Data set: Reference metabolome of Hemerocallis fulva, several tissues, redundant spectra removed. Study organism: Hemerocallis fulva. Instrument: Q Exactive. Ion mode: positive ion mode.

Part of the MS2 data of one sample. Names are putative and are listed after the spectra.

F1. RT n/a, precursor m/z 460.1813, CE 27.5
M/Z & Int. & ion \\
53.0394 & 0.093 & C4H5+ \\
55.0187 & 0.096 & C3H3O+ \\
61.0293 & 0.063 & C2H5O2+ \\
69.0343 & 0.295 & C4H5O+ \\
73.0291 & 0.063 & C3H5O2+ \\
81.0342 & 0.279 & C5H5O+ \\
85.0290 & 0.740 & C4H5O2+ \\
87.0083 & 0.315 & C3H3O3+ \\
97.0289 & 0.290 & C5H5O2+ \\
99.0446 & 0.144 & C5H7O2+ \\
105.0186 & 0.310 & C3H5O4+ \\
107.0495 & 0.082 & C7H7O+ \\
108.0448 & 0.092 &  \\
109.0287 & 0.345 & C6H5O2+ \\
127.0391 & 0.587 & C6H7O3+ \\
145.0496 & 0.262 & C6H9O4+ \\
154.0624 & 0.294 & C8H10O3+• \\
159.0289 & 0.172 & C6H7O5+ \\
163.0753 & 0.266 & C10H11O2+ \\
195.1016 & 1.000 & C11H15O3+ \\
231.0493 & 0.104 & C9H11O7+ \\
248.0768 & 0.078 & C9H14NO7+ \\
F2. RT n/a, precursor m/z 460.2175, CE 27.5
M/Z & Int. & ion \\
69.0343 & 0.434 & C4H5O+ \\
73.0292 & 0.234 & C3H5O2+ \\
79.0550 & 0.320 & C6H7+ \\
81.0341 & 0.572 & C5H5O+ \\
85.0290 & 1.000 & C4H5O2+ \\
87.0083 & 0.309 & C3H3O3+ \\
91.0547 & 0.321 & C7H7+ \\
93.0704 & 0.204 & C7H9+ \\
95.0859 & 0.189 & C7H11+ \\
97.0289 & 0.367 & C5H5O2+ \\
99.0445 & 0.248 & C5H7O2+ \\
105.0185 & 0.261 & C3H5O4+ \\
105.0702 & 0.307 & C8H9+ \\
107.0860 & 0.836 & C8H11+ \\
109.0288 & 0.433 & C6H5O2+ \\
117.0702 & 0.169 & C9H9+ \\
127.0391 & 0.891 & C6H7O3+ \\
131.0856 & 0.254 & C10H11+ \\
133.1011 & 0.401 & C10H13+ \\
145.0490 & 0.158 & C6H9O4+ \\
159.1172 & 0.177 & C12H15+ \\
177.1276 & 0.378 & C12H17O+ \\
F3. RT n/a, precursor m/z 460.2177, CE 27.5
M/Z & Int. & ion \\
53.0395 & 0.058 & C4H5+ \\
55.0188 & 0.083 & C3H3O+ \\
57.0343 & 0.067 & C3H5O+ \\
61.0292 & 0.060 & C2H5O2+ \\
69.0343 & 0.354 & C4H5O+ \\
69.0708 & 0.065 & C5H9+ \\
81.0341 & 0.320 & C5H5O+ \\
85.0290 & 1.000 & C4H5O2+ \\
87.0083 & 0.341 & C3H3O3+ \\
97.0289 & 0.271 & C5H5O2+ \\
99.0445 & 0.148 & C5H7O2+ \\
105.0186 & 0.459 & C3H5O4+ \\
109.0287 & 0.323 & C6H5O2+ \\
121.0650 & 0.850 & C8H9O+ \\
127.0391 & 0.659 & C6H7O3+ \\
135.0805 & 0.112 & C9H11O+ \\
145.0497 & 0.267 & C6H9O4+ \\
159.0288 & 0.155 & C6H7O5+ \\
177.1275 & 0.527 & C12H17O+ \\
201.1270 & 0.106 & C14H17O+ \\
231.0500 & 0.197 & C9H11O7+ \\
285.1481 & 0.111 & C18H21O3+ \\
F4. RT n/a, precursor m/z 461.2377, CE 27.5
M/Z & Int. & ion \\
55.0550 & 0.084 & C4H7+ \\
69.0705 & 0.118 & C5H9+ \\
81.0704 & 0.142 & C6H9+ \\
83.0861 & 0.074 & C6H11+ \\
85.0288 & 0.118 & C4H5O2+ \\
87.0080 & 0.069 & C3H3O3+ \\
93.0703 & 0.096 & C7H9+ \\
95.0862 & 0.210 & C7H11+ \\
97.1018 & 0.059 & C7H13+ \\
99.0809 & 0.203 & C6H11O+ \\
105.0186 & 0.078 & C3H5O4+ \\
107.0859 & 0.258 & C8H11+ \\
109.1012 & 0.092 & C8H13+ \\
111.0806 & 0.076 & C7H11O+ \\
121.1014 & 0.513 & C9H13+ \\
125.0959 & 0.065 & C8H13O+ \\
127.0391 & 0.067 & C6H7O3+ \\
135.1169 & 0.088 & C10H15+ \\
137.1324 & 0.070 & C10H17+ \\
177.1637 & 1.000 & C13H21+ \\
195.1745 & 0.247 & C13H23O+ \\
213.1849 & 0.400 & C13H25O2+ \\
F5. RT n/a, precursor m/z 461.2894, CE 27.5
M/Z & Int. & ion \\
55.0551 & 0.257 & C4H7+ \\
67.0550 & 0.566 & C5H7+ \\
69.0706 & 0.199 & C5H9+ \\
79.0549 & 0.433 & C6H7+ \\
81.0341 & 0.288 & C5H5O+ \\
81.0705 & 0.559 & C6H9+ \\
91.0547 & 0.410 & C7H7+ \\
93.0704 & 0.442 & C7H9+ \\
95.0496 & 0.209 & C6H7O+ \\
95.0860 & 0.411 & C7H11+ \\
105.0702 & 0.375 & C8H9+ \\
107.0858 & 0.229 & C8H11+ \\
117.0701 & 0.265 & C9H9+ \\
119.0858 & 0.268 & C9H11+ \\
129.0700 & 0.240 & C10H9+ \\
131.0854 & 0.359 & C10H11+ \\
133.1012 & 0.209 & C10H13+ \\
143.0857 & 0.256 & C11H11+ \\
145.1011 & 0.276 & C11H13+ \\
369.2422 & 0.484 & C24H33O3+ (loss of C3H8O3) \\
443.2791 & 0.613 & C27H39O5+ (loss of H2O) \\
461.2894 & 1.000 & C27H41O6+ precursor \\
F6. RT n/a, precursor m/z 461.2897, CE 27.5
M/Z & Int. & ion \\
55.0550 & 0.402 & C4H7+ \\
67.0550 & 0.702 & C5H7+ \\
79.0549 & 0.682 & C6H7+ \\
81.0705 & 0.777 & C6H9+ \\
91.0548 & 1.000 & C7H7+ \\
93.0704 & 0.698 & C7H9+ \\
95.0860 & 0.485 & C7H11+ \\
105.0703 & 0.657 & C8H9+ \\
107.0860 & 0.294 & C8H11+ \\
117.0701 & 0.469 & C9H9+ \\
119.0858 & 0.346 & C9H11+ \\
129.0699 & 0.469 & C10H9+ \\
131.0856 & 0.641 & C10H11+ \\
143.0856 & 0.496 & C11H11+ \\
145.1011 & 0.324 & C11H13+ \\
155.0856 & 0.289 & C12H11+ \\
157.1011 & 0.299 & C12H13+ \\
351.2317 & 0.467 & C24H31O2+ \\
369.2421 & 0.990 & C24H33O3+ (loss of C3H8O3) \\
387.2529 & 0.517 & C24H35O4+ (loss of C3H6O2) \\
443.2785 & 0.888 & C27H39O5+ (loss of H2O) \\
461.2901 & 0.758 & C27H41O6+ precursor \\
F7. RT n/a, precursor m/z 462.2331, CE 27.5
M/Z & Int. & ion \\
55.0550 & 0.286 & C4H7+ \\
69.0343 & 0.573 & C4H5O+ \\
70.0659 & 0.362 & C4H8N+ \\
81.0342 & 0.633 & C5H5O+ \\
81.0705 & 0.569 & C6H9+ \\
85.0291 & 1.000 & C4H5O2+ \\
87.0082 & 0.296 & C3H3O3+ \\
91.0548 & 0.405 & C7H7+ \\
93.0704 & 0.824 & C7H9+ \\
95.0857 & 0.471 & C7H11+ \\
97.0288 & 0.322 & C5H5O2+ \\
100.1127 & 0.521 & C6H14N+ \\
105.0701 & 0.346 & C8H9+ \\
107.0496 & 0.717 & C7H7O+ \\
107.0860 & 0.810 & C8H11+ \\
109.0287 & 0.367 & C6H5O2+ \\
127.0392 & 0.933 & C6H7O3+ \\
133.1009 & 0.370 & C10H13+ \\
135.1170 & 0.627 & C10H15+ \\
196.1338 & 0.359 & C11H18NO2+ \\
208.0730 & 0.293 & C11H12O4+• \\
214.1442 & 0.800 & C11H20NO3+ \\
F8. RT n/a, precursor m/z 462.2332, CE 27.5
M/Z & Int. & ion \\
69.0343 & 0.503 & C4H5O+ \\
70.0658 & 0.354 & C4H8N+ \\
81.0341 & 0.513 & C5H5O+ \\
81.0705 & 0.481 & C6H9+ \\
84.0814 & 0.418 & C5H10N+ \\
85.0291 & 0.876 & C4H5O2+ \\
86.0970 & 0.318 & C5H12N+ \\
87.0083 & 0.422 & C3H3O3+ \\
91.0549 & 0.295 & C7H7+ \\
93.0704 & 0.947 & C7H9+ \\
95.0860 & 0.478 & C7H11+ \\
97.0291 & 0.401 & C5H5O2+ \\
99.0447 & 0.349 & C5H7O2+ \\
105.0703 & 0.337 & C8H9+ \\
107.0859 & 0.708 & C8H11+ \\
109.0288 & 0.554 & C6H5O2+ \\
127.0392 & 1.000 & C6H7O3+ \\
133.1015 & 0.352 & C10H13+ \\
135.1168 & 0.414 & C10H15+ \\
196.1336 & 0.386 & C11H18NO2+ \\
196.1697 & 0.336 & C12H22NO+ \\
214.1440 & 0.898 & C11H20NO3+ \\

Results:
F1 (460.1813): C20H30NO11+; most likely C20H26O11 as [M+NH4]+. No structure assigned.
Ranked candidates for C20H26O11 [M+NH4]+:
  C=CCc1cc(OC)c(OC2OC(COC(=O)CC(=O)O)C(O)C(O)C2O)c(OC)c1 (in silico) 0.11
  other 0.89
F2 (460.2175): C21H34NO10+; most likely C21H30O10 as [M+NH4]+. No structure assigned.
F3 (460.2177): C21H34NO10+; most likely C21H30O10 as [M+NH4]+. No structure assigned.
F4 (461.2377): The ion is C22H37O10+.
F5 (461.2894): The ion is C27H41O6+.
F6 (461.2897): The ion is C27H41O6+.
F7 (462.2331): The ion is C21H36NO10+.
F8 (462.2332): The ion is C21H36NO10+.
